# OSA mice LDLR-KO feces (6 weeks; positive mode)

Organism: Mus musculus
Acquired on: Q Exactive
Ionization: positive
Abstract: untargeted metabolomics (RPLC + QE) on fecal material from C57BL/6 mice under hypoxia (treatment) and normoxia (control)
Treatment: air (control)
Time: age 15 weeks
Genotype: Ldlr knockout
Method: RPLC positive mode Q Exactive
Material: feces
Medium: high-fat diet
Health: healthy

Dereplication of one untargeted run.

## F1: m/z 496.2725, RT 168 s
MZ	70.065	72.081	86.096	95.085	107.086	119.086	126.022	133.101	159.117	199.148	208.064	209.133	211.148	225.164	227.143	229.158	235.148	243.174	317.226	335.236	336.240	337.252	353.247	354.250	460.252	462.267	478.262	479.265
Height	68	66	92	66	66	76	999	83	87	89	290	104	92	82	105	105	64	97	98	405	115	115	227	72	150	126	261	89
Ion formula C26H42NO6S+; adduct and structure open.
Annotated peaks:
478.262 C26H40NO5S+
460.252 C26H38NO4S+
353.247 C24H33O2+
337.252 C24H33O+
335.236 C24H31O+
317.226 C24H29+
243.174 C17H23O+
235.148 C18H19+
229.158 C16H21O+
227.143 C16H19O+
225.164 C17H21+
211.148 C16H19+
209.133 C16H17+
208.064 C7H14NO4S+
199.148 C15H19+
159.117 C12H15+
133.101 C10H13+
126.022 C2H8NO3S+
119.086 C9H11+
107.086 C8H11+
95.085 C7H11+
86.096 C5H12N+
72.081 C4H10N+
70.065 C4H8N+

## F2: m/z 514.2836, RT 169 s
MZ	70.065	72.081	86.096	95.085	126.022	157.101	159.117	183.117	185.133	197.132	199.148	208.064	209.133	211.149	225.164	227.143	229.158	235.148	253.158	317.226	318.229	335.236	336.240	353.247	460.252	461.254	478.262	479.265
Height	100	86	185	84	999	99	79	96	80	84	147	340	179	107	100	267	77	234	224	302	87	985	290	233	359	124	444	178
Ion formula C26H44NO7S+; adduct and structure open. Likely class: Steroids and steroid derivatives.
Annotated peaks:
478.262 C26H40NO5S+
460.252 C26H38NO4S+
353.247 C24H33O2+
335.236 C24H31O+
317.226 C24H29+
253.158 C18H21O+
235.148 C18H19+
229.158 C16H21O+
227.143 C16H19O+
225.164 C17H21+
211.149 C16H19+
209.133 C16H17+
208.064 C7H14NO4S+
199.148 C15H19+
197.132 C15H17+
185.133 C14H17+
183.117 C14H15+
159.117 C12H15+
157.101 C12H13+
126.022 C2H8NO3S+
95.085 C7H11+
86.096 C5H12N+
72.081 C4H10N+
70.065 C4H8N+

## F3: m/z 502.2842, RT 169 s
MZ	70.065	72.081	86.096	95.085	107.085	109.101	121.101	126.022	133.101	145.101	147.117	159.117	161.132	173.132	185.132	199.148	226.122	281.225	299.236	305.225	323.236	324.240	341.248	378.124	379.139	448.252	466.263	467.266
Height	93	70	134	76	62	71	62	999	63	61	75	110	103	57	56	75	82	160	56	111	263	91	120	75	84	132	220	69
Likely formula C25H43NO7S ([M+H]+, ion C25H44NO7S+). Likely class: Steroids and steroid derivatives.
Candidates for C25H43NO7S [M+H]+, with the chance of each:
CC(CC(=O)NCCS(=O)(=O)O)C1CCC2C3C(O)C(O)C4CC(O)CCC4(C)C3CCC12C (in silico), p=13%
CC(CC(=O)NCCS(=O)(=O)O)C1CCC2C3C(O)CC4CC(O)CCC4(C)C3CC(O)C12C, p=6%
CC12CCC(O)CC1CC(O)C1C2CCC2(C)C(C(CO)CC(=O)NCCS(=O)(=O)O)CCC12 (in silico), p=3%
none of these, p=78%
Annotated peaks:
466.263 C25H40NO5S+
448.252 C25H38NO4S+
341.248 C23H33O2+
323.236 C23H31O+
305.225 C23H29+
299.236 C21H31O+
226.122 C15H16NO+
199.148 C15H19+
185.132 C14H17+
173.132 C13H17+
161.132 C12H17+
159.117 C12H15+
147.117 C11H15+
145.101 C11H13+
133.101 C10H13+
126.022 C2H8NO3S+
121.101 C9H13+
109.101 C8H13+
107.085 C8H11+
95.085 C7H11+
86.096 C5H12N+
72.081 C4H10N+
70.065 C4H8N+

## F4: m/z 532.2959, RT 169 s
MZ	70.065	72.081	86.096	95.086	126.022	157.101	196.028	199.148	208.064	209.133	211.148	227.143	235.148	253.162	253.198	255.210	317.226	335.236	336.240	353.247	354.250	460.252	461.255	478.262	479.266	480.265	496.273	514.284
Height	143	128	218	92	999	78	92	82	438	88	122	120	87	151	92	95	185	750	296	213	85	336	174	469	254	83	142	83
Ion formula C26H46NO8S+; adduct and structure open. Likely class: Steroids and steroid derivatives.
Annotated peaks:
514.284 C26H44NO7S+
496.273 C26H42NO6S+
479.266 C23H43O8S+
478.262 C26H40NO5S+
461.255 C23H41O7S+
460.252 C26H38NO4S+
353.247 C24H33O2+
335.236 C24H31O+
317.226 C24H29+
255.210 C19H27+
253.198 C16H29S+
253.162 C15H25OS+
235.148 C18H19+
227.143 C16H19O+
211.148 C16H19+
209.133 C16H17+
208.064 C7H14NO4S+
199.148 C15H19+
196.028 C5H10NO5S+
157.101 C12H13+
126.022 C2H8NO3S+
95.086 C7H11+
86.096 C5H12N+
72.081 C4H10N+
70.065 C4H8N+

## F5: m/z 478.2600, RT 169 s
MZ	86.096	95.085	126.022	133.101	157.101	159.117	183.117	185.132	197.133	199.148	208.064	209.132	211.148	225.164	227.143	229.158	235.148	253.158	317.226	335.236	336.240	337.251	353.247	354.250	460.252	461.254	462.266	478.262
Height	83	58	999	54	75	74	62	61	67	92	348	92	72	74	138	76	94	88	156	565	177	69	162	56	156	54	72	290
Ion formula C26H40NO5S+; adduct and structure open. May be an in-source fragment.
Annotated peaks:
478.262 C26H40NO5S+ precursor
460.252 C26H38NO4S+
353.247 C24H33O2+
337.251 C24H33O+
335.236 C24H31O+
317.226 C24H29+
253.158 C18H21O+
235.148 C18H19+
229.158 C16H21O+
227.143 C16H19O+
225.164 C17H21+
211.148 C16H19+
209.132 C16H17+
208.064 C7H14NO4S+
199.148 C15H19+
197.133 C15H17+
185.132 C14H17+
183.117 C14H15+
159.117 C12H15+
157.101 C12H13+
133.101 C10H13+
126.022 C2H8NO3S+
95.085 C7H11+
86.096 C5H12N+

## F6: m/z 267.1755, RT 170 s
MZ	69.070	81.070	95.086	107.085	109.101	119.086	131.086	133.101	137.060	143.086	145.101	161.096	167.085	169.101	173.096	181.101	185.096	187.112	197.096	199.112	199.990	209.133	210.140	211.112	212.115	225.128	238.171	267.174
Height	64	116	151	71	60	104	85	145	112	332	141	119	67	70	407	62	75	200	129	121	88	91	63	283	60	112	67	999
Ion formula C19H23O+; adduct and structure open.
Annotated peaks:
267.174 C19H23O+ precursor
238.171 C18H22+•
225.128 C16H17O+
211.112 C15H15O+
210.140 C16H18+•
209.133 C16H17+
199.112 C14H15O+
197.096 C14H13O+
187.112 C13H15O+
185.096 C13H13O+
181.101 C14H13+
173.096 C12H13O+
169.101 C13H13+
167.085 C13H11+
161.096 C11H13O+
145.101 C11H13+
143.086 C11H11+
133.101 C10H13+
131.086 C10H11+
119.086 C9H11+
109.101 C8H13+
107.085 C8H11+
95.086 C7H11+
81.070 C6H9+
69.070 C5H9+

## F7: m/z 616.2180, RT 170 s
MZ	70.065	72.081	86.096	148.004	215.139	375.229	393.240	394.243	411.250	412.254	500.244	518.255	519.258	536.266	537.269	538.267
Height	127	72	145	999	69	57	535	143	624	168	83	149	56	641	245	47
Likely formula C26H43NO10S2 ([M+Na]+, ion C26H43NNaO10S2+). Likely class: Steroids and steroid derivatives.
Candidates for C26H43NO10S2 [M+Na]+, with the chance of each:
CC(CCC(=O)NCCS(=O)(=O)O)C1CCC2C3C(=O)CC4CC(OS(=O)(=O)O)CCC4(C)C3CC(O)C12C (in silico), p=7%
CC(CCC(=O)NCCS(=O)(=O)O)C1CCC2C3C(OS(=O)(=O)O)CC4CC(=O)CCC4(C)C3CC(O)C12C (in silico), p=4%
none of these, p=89%
Annotated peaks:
536.266 C26H43NNaO7S+
518.255 C26H41NNaO6S+
411.250 C24H36NaO4+
86.096 C5H12N+
72.081 C4H10N+
70.065 C4H8N+

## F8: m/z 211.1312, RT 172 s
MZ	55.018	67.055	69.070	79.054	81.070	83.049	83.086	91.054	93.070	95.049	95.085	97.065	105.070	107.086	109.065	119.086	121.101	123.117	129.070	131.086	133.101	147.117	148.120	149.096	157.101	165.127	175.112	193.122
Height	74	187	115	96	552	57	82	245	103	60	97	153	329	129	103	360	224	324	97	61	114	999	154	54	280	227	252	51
Ion formula C12H19O3+; adduct and structure open. May be an in-source fragment.
Annotated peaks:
193.122 C12H17O2+
175.112 C12H15O+
165.127 C11H17O+
157.101 C12H13+
149.096 C10H13O+
147.117 C11H15+
133.101 C10H13+
131.086 C10H11+
129.070 C10H9+
123.117 C9H15+
121.101 C9H13+
119.086 C9H11+
109.065 C7H9O+
107.086 C8H11+
105.070 C8H9+
97.065 C6H9O+
95.085 C7H11+
95.049 C6H7O+
93.070 C7H9+
91.054 C7H7+
83.086 C6H11+
83.049 C5H7O+
81.070 C6H9+
79.054 C6H7+
69.070 C5H9+
67.055 C5H7+
55.018 C3H3O+

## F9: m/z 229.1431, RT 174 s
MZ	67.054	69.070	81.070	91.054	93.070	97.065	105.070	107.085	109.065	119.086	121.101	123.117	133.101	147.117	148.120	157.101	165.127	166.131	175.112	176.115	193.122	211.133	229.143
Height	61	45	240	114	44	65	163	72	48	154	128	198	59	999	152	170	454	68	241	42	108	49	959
Ion formula C12H21O4+; adduct and structure open.
Annotated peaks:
229.143 C12H21O4+ precursor
211.133 C12H19O3+
193.122 C12H17O2+
175.112 C12H15O+
165.127 C11H17O+
157.101 C12H13+
147.117 C11H15+
133.101 C10H13+
123.117 C9H15+
121.101 C9H13+
119.086 C9H11+
109.065 C7H9O+
107.085 C8H11+
105.070 C8H9+
97.065 C6H9O+
93.070 C7H9+
91.054 C7H7+
81.070 C6H9+
69.070 C5H9+
67.054 C5H7+

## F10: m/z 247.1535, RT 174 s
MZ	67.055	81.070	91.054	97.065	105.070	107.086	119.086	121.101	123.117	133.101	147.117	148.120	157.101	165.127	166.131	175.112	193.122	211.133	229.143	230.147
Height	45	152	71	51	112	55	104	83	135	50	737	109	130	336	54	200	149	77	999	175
Likely formula C12H22O5 ([M+H]+, ion C12H23O5+).
Candidates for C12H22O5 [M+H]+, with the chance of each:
3-hydroxydodecanedioic acid, O=C(O)CCCCCCCCC(O)CC(=O)O, p=30%
6-hydroxydodecanedioic acid, O=C(O)CCCCCC(O)CCCCC(=O)O, p=8%
5-hydroxydodecanedioic acid, O=C(O)CCCCCCC(O)CCCC(=O)O, p=5%
none of these, p=57%
Annotated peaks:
229.143 C12H21O4+
211.133 C12H19O3+
193.122 C12H17O2+
175.112 C12H15O+
165.127 C11H17O+
157.101 C12H13+
147.117 C11H15+
133.101 C10H13+
123.117 C9H15+
121.101 C9H13+
119.086 C9H11+
107.086 C8H11+
105.070 C8H9+
97.065 C6H9O+
91.054 C7H7+
81.070 C6H9+
67.055 C5H7+

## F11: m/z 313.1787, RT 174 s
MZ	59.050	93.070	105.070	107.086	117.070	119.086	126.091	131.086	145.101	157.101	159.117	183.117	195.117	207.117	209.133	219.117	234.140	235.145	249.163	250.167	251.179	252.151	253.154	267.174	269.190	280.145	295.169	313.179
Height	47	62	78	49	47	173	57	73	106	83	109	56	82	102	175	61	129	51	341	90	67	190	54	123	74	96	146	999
Ion formula C20H25O3+; adduct and structure open.
Annotated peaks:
313.179 C20H25O3+ precursor
295.169 C20H23O2+
280.145 C19H20O2+•
269.190 C19H25O+
267.174 C19H23O+
252.151 C18H20O+•
251.179 C19H23+
249.163 C19H21+
234.140 C18H18+•
219.117 C17H15+
209.133 C16H17+
207.117 C16H15+
195.117 C15H15+
183.117 C14H15+
159.117 C12H15+
157.101 C12H13+
145.101 C11H13+
131.086 C10H11+
119.086 C9H11+
117.070 C9H9+
107.086 C8H11+
105.070 C8H9+
93.070 C7H9+
59.050 C3H7O+

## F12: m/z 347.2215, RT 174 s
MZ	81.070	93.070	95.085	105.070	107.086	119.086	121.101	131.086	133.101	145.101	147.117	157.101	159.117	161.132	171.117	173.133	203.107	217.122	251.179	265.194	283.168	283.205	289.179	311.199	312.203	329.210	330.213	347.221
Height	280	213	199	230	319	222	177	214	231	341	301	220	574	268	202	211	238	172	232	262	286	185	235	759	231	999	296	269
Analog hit: Digitoxigenin | CC12CCC(O)CC1CCC1C2CCC2(C)C(C3=CC(=O)OC3)CCC12O | [M+H]+ | delta -28.0313 | -C2H4. So [M+H]+ of C21H30O4. Treat the relationship as a lead only.
Annotated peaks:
347.221 C21H31O4+ precursor
329.210 C21H29O3+
311.199 C21H27O2+
265.194 C20H25+
251.179 C19H23+
217.122 C14H17O2+
203.107 C13H15O2+
173.133 C13H17+
171.117 C13H15+
161.132 C12H17+
159.117 C12H15+
157.101 C12H13+
147.117 C11H15+
145.101 C11H13+
133.101 C10H13+
131.086 C10H11+
121.101 C9H13+
119.086 C9H11+
107.086 C8H11+
105.070 C8H9+
95.085 C7H11+
93.070 C7H9+
81.070 C6H9+

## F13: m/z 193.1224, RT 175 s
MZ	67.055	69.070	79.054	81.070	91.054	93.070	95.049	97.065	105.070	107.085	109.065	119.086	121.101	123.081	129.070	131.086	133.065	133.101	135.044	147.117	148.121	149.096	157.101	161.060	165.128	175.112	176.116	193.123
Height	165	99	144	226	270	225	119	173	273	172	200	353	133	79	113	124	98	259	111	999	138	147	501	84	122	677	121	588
Ion formula C12H17O2+; adduct and structure open. May be an in-source fragment.
Annotated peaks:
193.123 C12H17O2+ precursor
175.112 C12H15O+
165.128 C11H17O+
157.101 C12H13+
149.096 C10H13O+
147.117 C11H15+
135.044 C8H7O2+
133.101 C10H13+
133.065 C9H9O+
131.086 C10H11+
129.070 C10H9+
123.081 C8H11O+
121.101 C9H13+
119.086 C9H11+
109.065 C7H9O+
107.085 C8H11+
105.070 C8H9+
97.065 C6H9O+
95.049 C6H7O+
93.070 C7H9+
91.054 C7H7+
81.070 C6H9+
79.054 C6H7+
69.070 C5H9+
67.055 C5H7+

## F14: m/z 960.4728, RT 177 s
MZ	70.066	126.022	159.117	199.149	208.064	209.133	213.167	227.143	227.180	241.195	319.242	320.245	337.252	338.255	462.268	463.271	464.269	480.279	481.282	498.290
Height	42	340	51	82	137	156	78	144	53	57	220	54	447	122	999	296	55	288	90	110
No annotation.

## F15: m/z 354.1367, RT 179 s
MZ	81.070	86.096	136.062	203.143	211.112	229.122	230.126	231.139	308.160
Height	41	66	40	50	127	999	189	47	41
No annotation.

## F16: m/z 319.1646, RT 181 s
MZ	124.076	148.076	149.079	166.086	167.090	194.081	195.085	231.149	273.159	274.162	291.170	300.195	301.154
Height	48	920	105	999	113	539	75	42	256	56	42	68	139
Ion formula C17H23N2O4+; adduct and structure open.
Annotated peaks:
301.154 C17H21N2O3+
291.170 C16H23N2O3+
273.159 C16H21N2O2+
231.149 C14H19N2O+
194.081 C10H12NO3+
166.086 C9H12NO2+
148.076 C9H10NO+
124.076 C7H10NO+

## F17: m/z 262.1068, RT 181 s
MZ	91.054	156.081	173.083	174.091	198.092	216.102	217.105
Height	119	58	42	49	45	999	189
Likely formula C14H15NO4 ([M+H]+, ion C14H16NO4+).
Annotated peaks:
216.102 C13H14NO2+
198.092 C13H12NO+
174.091 C11H12NO+
156.081 C11H10N+
91.054 C7H7+

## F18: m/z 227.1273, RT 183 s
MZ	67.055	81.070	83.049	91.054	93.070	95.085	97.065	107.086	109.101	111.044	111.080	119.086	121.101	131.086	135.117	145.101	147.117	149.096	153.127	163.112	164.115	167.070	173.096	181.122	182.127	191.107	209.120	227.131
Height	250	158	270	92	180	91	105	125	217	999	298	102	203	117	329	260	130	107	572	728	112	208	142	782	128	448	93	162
Likely formula C12H18O4 ([M+H]+, ion C12H19O4+).
Annotated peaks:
191.107 C12H15O2+
181.122 C11H17O2+
173.096 C12H13O+
167.070 C9H11O3+
163.112 C11H15O+
153.127 C10H17O+
149.096 C10H13O+
147.117 C11H15+
145.101 C11H13+
135.117 C10H15+
131.086 C10H11+
121.101 C9H13+
119.086 C9H11+
111.080 C7H11O+
111.044 C6H7O2+
109.101 C8H13+
107.086 C8H11+
97.065 C6H9O+
95.085 C7H11+
93.070 C7H9+
91.054 C7H7+
83.049 C5H7O+
81.070 C6H9+
67.055 C5H7+

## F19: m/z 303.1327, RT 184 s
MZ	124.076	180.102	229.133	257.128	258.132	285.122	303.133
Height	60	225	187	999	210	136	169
Likely formula C16H18N2O4 ([M+H]+, ion C16H19N2O4+).
Candidates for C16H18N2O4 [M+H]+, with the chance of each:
C=CC1=C(C)C(=CC2=C(C)C(CCC(=O)O)C(=O)N2)NC1=O, p=17%
none of these, p=83%
Annotated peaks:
303.133 C16H19N2O4+ precursor
285.122 C16H17N2O3+
257.128 C15H17N2O2+
229.133 C14H17N2O+
180.102 C10H14NO2+
124.076 C7H10NO+

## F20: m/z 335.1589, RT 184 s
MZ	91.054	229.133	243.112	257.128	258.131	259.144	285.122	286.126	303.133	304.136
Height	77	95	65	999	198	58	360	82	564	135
Likely formula C17H22N2O5 ([M+H]+, ion C17H23N2O5+).
Annotated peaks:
303.133 C16H19N2O4+
285.122 C16H17N2O3+
259.144 C15H19N2O2+
257.128 C15H17N2O2+
243.112 C14H15N2O2+
229.133 C14H17N2O+
91.054 C7H7+

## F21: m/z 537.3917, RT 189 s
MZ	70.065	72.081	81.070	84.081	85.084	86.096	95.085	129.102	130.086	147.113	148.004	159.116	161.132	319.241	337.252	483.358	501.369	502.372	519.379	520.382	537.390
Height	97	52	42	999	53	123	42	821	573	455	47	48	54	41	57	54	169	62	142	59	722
Likely formula C30H52N2O6 ([M+H]+, ion C30H53N2O6+). Likely class: Steroids and steroid derivatives.
Candidates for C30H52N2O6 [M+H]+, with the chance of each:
Lys-bMCA, CC(CCC(=O)NC(CCCCN)C(=O)O)C1CCC2C3C(O)C(O)C4CC(O)CCC4(C)C3CCC12C (in silico), p=7%
Lys-CA, CC(CCC(=O)NC(CCCCN)C(=O)O)C1CCC2C3C(O)CC4CC(O)CCC4(C)C3CC(O)C12C, p=5%
none of these, p=88%
Annotated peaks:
537.390 C30H53N2O6+ precursor
519.379 C30H51N2O5+
501.369 C30H49N2O4+
483.358 C30H47N2O3+
161.132 C12H17+
159.116 C12H15+
147.113 C6H15N2O2+
130.086 C6H12NO2+
129.102 C6H13N2O+
95.085 C7H11+
86.096 C5H12N+
84.081 C5H10N+
81.070 C6H9+
72.081 C4H10N+
70.065 C4H8N+

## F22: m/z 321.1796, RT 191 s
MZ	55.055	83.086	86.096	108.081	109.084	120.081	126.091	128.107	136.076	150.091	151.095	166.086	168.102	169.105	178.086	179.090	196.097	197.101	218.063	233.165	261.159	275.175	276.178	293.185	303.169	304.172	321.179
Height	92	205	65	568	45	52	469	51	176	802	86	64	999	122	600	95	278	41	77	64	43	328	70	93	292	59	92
Likely formula C17H24N2O4 ([M+H]+, ion C17H25N2O4+).
Annotated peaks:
321.179 C17H25N2O4+ precursor
303.169 C17H23N2O3+
293.185 C16H25N2O3+
275.175 C16H23N2O2+
261.159 C15H21N2O2+
233.165 C14H21N2O+
196.097 C10H14NO3+
178.086 C10H12NO2+
168.102 C9H14NO2+
166.086 C9H12NO2+
150.091 C9H12NO+
136.076 C8H10NO+
128.107 C7H14NO+
126.091 C7H12NO+
120.081 C8H10N+
108.081 C7H10N+
86.096 C5H12N+
83.086 C6H11+
55.055 C4H7+
